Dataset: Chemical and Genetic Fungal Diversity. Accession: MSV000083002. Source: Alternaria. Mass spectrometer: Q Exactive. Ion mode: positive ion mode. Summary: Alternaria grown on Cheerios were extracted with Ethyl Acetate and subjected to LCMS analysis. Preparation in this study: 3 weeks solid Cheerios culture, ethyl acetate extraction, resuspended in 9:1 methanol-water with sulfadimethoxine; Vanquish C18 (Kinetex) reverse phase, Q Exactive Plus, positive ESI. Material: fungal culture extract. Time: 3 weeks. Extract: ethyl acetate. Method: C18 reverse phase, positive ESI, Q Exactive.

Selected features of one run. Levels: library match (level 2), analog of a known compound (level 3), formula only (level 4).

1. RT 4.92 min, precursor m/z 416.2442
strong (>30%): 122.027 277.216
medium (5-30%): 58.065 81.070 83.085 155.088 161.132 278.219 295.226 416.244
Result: Ion C21H38NO5S+, likely [M+H]+ of C21H37NO5S; structure open. (p = 0.90).
Peak assignments: 58.065 = C3H8N+; 81.070 = C6H9+; 83.085 = C6H11+; 122.027 = C3H8NO2S+; 155.088 = C9H15S+; 161.132 = C12H17+; 277.216 = C18H29O2+; 295.226 = C18H31O3+; 416.244 = C21H38NO5S+ precursor

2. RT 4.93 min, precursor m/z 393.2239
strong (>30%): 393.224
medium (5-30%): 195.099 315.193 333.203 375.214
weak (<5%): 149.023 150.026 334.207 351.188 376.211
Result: Ion C20H34NaO6+, likely [M+Na]+ of C20H34O6; structure open. (p = 0.98).
Peak assignments: 149.023 = C8H5O3+; 195.099 = C9H16NaO3+; 315.193 = C18H28NaO3+; 333.203 = C18H30NaO4+; 375.214 = C20H32NaO5+; 393.224 = C20H34NaO6+ precursor

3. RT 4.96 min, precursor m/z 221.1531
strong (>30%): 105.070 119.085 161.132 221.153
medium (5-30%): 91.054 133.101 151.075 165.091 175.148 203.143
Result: Level 3: related to the [M+H-H2O]+ ion of Dihydrojasmonic Acid, CCCCCC1C(=O)CCC1CC(=O)O, with +C2H2 (+26.0157 Da). Ion formula C14H21O2+. Likely change: C2H2 more (two carbons and a double bond). The link is tentative.
Peak assignments: 91.054 = C7H7+; 105.070 = C8H9+; 119.085 = C9H11+; 133.101 = C10H13+; 151.075 = C9H11O2+; 161.132 = C12H17+; 165.091 = C10H13O2+; 175.148 = C13H19+; 203.143 = C14H19O+; 221.153 = C14H21O2+ precursor

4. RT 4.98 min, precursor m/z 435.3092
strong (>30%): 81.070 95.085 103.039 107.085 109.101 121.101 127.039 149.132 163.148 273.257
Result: The ion is C26H43O5+. (p = 0.95).
Peak assignments: 81.070 = C6H9+; 95.085 = C7H11+; 103.039 = C4H7O3+; 107.085 = C8H11+; 109.101 = C8H13+; 127.039 = C6H7O3+; 149.132 = C11H17+; 163.148 = C12H19+; 273.257 = C20H33+

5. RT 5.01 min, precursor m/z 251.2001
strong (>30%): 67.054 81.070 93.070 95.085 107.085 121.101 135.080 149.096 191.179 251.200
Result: The ion is C16H27O2+. (p = 1.00).
Peak assignments: 67.054 = C5H7+; 81.070 = C6H9+; 93.070 = C7H9+; 95.085 = C7H11+; 107.085 = C8H11+; 135.080 = C9H11O+; 149.096 = C10H13O+; 191.179 = C14H23+; 251.200 = C16H27O2+ precursor

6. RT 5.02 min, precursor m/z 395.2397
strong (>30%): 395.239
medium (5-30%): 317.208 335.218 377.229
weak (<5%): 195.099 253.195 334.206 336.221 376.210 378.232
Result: Ion C20H36NaO6+, likely [M+Na]+ of C20H36O6; structure open. (p = 0.98).
Peak assignments: 195.099 = C9H16NaO3+; 253.195 = C19H25+; 317.208 = C18H30NaO3+; 335.218 = C18H32NaO4+; 377.229 = C20H34NaO5+; 395.239 = C20H36NaO6+ precursor

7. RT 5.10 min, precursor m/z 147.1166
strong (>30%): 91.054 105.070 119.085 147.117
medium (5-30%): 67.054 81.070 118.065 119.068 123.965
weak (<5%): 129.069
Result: The ion is C11H15+. (p = 1.00).
Peak assignments: 67.054 = C5H7+; 81.070 = C6H9+; 91.054 = C7H7+; 105.070 = C8H9+; 119.085 = C9H11+; 147.117 = C11H15+ precursor

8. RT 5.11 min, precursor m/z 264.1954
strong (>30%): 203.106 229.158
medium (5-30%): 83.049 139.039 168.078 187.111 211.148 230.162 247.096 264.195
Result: Ion C16H26NO2+, likely [M+NH4]+ of C16H22O2; structure open. (p = 0.96).
Peak assignments: 83.049 = C5H7O+; 187.111 = C13H15O+; 211.148 = C16H19+; 229.158 = C16H21O+; 264.195 = C16H26NO2+ precursor

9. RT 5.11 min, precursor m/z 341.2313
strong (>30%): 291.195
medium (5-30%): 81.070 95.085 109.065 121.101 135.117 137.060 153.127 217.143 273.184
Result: Ion C19H33O5+, likely [M+H]+ of C19H32O5; structure open. (p = 0.81).
Peak assignments: 81.070 = C6H9+; 95.085 = C7H11+; 109.065 = C7H9O+; 135.117 = C10H15+; 137.060 = C8H9O2+; 153.127 = C10H17O+; 217.143 = C11H21O4+; 273.184 = C18H25O2+; 291.195 = C18H27O3+

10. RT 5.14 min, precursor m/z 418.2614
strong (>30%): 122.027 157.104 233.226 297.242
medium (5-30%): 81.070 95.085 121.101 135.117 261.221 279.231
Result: Ion C21H40NO5S+, likely [M+H]+ of C21H39NO5S; structure open. (p = 0.93).
Peak assignments: 81.070 = C6H9+; 95.085 = C7H11+; 122.027 = C3H8NO2S+; 135.117 = C10H15+; 157.104 = C9H17S+; 233.226 = C17H29+; 261.221 = C18H29O+; 279.231 = C18H31O2+; 297.242 = C18H33O3+

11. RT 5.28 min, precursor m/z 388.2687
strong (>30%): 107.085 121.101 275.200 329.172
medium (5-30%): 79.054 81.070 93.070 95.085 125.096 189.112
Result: Ion C20H38NO6+, likely [M+NH4]+ of C20H34O6; structure open. (p = 0.97).
Peak assignments: 79.054 = C6H7+; 81.070 = C6H9+; 93.070 = C7H9+; 95.085 = C7H11+; 107.085 = C8H11+; 125.096 = C8H13O+; 189.112 = C9H17O4+; 275.200 = C18H27O2+

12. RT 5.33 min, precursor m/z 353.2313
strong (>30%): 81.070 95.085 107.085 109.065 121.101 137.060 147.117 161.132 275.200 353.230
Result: Ion C20H33O5+, likely [M+H]+ of C20H32O5; structure open. (p = 0.74).
Peak assignments: 81.070 = C6H9+; 95.085 = C7H11+; 107.085 = C8H11+; 109.065 = C7H9O+; 137.060 = C8H9O2+; 147.117 = C11H15+; 161.132 = C12H17+; 275.200 = C18H27O2+; 353.230 = C20H33O5+ precursor

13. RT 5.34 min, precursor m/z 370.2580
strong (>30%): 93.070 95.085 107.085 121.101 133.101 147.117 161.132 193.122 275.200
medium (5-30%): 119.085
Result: Ion C20H36NO5+, likely [M+NH4]+ of C20H32O5; structure open. (p = 0.93).
Peak assignments: 93.070 = C7H9+; 95.085 = C7H11+; 107.085 = C8H11+; 119.085 = C9H11+; 133.101 = C10H13+; 147.117 = C11H15+; 161.132 = C12H17+; 193.122 = C12H17O2+; 275.200 = C18H27O2+

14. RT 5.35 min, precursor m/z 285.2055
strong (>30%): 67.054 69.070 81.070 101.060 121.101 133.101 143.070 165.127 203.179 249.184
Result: The ion is C16H29O4+. (p = 1.00).
Peak assignments: 67.054 = C5H7+; 69.070 = C5H9+; 81.070 = C6H9+; 101.060 = C5H9O2+; 133.101 = C10H13+; 143.070 = C7H11O3+; 165.127 = C11H17O+; 203.179 = C15H23+; 249.184 = C16H25O2+

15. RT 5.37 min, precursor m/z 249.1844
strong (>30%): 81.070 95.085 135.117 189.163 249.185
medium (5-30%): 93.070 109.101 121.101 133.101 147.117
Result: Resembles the [M+H]+ spectrum of FA 20:4 (m/z 305.2475); the precursor differs by -C4H8. That gives C16H24O2 ([M+H]+). Suggests C4H8 fewer (shorter chain). The formula is firmer than the structure. May be an in-source fragment of 14.
Peak assignments: 81.070 = C6H9+; 93.070 = C7H9+; 95.085 = C7H11+; 109.101 = C8H13+; 133.101 = C10H13+; 135.117 = C10H15+; 147.117 = C11H15+; 189.163 = C14H21+; 249.185 = C16H25O2+ precursor

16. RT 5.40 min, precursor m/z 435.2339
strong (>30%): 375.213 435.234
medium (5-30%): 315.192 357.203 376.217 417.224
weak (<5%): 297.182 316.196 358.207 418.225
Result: Tentative: Grayanotoxin I (C22H36O7, [M+Na]+), CC(=O)OC1C2CCC3C(C)(O)C4CC(O)C(C)(C)C4(O)C(O)CC13CC2(C)O, or a close isomer.
Peak assignments: 357.203 = C20H30NaO4+; 375.213 = C20H32NaO5+; 417.224 = C22H34NaO6+; 435.234 = C22H36NaO7+ precursor

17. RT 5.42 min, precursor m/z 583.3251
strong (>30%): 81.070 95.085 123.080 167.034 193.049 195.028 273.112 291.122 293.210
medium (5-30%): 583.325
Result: The ion is C34H47O8+. (p = 0.94).
Peak assignments: 81.070 = C6H9+; 95.085 = C7H11+; 123.080 = C8H11O+; 167.034 = C8H7O4+; 193.049 = C10H9O4+; 195.028 = C9H7O5+; 273.112 = C16H17O4+; 291.122 = C16H19O5+; 293.210 = C18H29O3+; 583.325 = C34H47O8+ precursor

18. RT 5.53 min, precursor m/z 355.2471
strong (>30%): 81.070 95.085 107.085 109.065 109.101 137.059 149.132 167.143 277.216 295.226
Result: Ion C20H35O5+, likely [M+H]+ of C20H34O5; structure open. (p = 0.71).
Peak assignments: 81.070 = C6H9+; 95.085 = C7H11+; 107.085 = C8H11+; 109.065 = C7H9O+; 109.101 = C8H13+; 137.059 = C8H9O2+; 149.132 = C11H17+; 167.143 = C11H19O+; 277.216 = C18H29O2+; 295.226 = C18H31O3+

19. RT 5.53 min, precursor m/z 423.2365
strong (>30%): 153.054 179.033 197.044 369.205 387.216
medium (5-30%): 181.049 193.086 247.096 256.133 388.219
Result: Ion C23H35O7+, likely [M+H]+ of C23H34O7; structure open. (p = 0.90).
Peak assignments: 153.054 = C8H9O3+; 179.033 = C9H7O4+; 181.049 = C9H9O4+; 193.086 = C11H13O3+; 197.044 = C9H9O5+; 247.096 = C14H15O4+; 369.205 = C23H29O4+; 387.216 = C23H31O5+

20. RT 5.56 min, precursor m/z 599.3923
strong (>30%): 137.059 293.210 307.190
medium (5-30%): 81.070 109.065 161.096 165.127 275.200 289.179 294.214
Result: The ion is C36H55O7+. (p = 0.96).
Peak assignments: 81.070 = C6H9+; 109.065 = C7H9O+; 137.059 = C8H9O2+; 161.096 = C11H13O+; 165.127 = C11H17O+; 275.200 = C18H27O2+; 289.179 = C18H25O3+; 293.210 = C18H29O3+; 307.190 = C18H27O4+
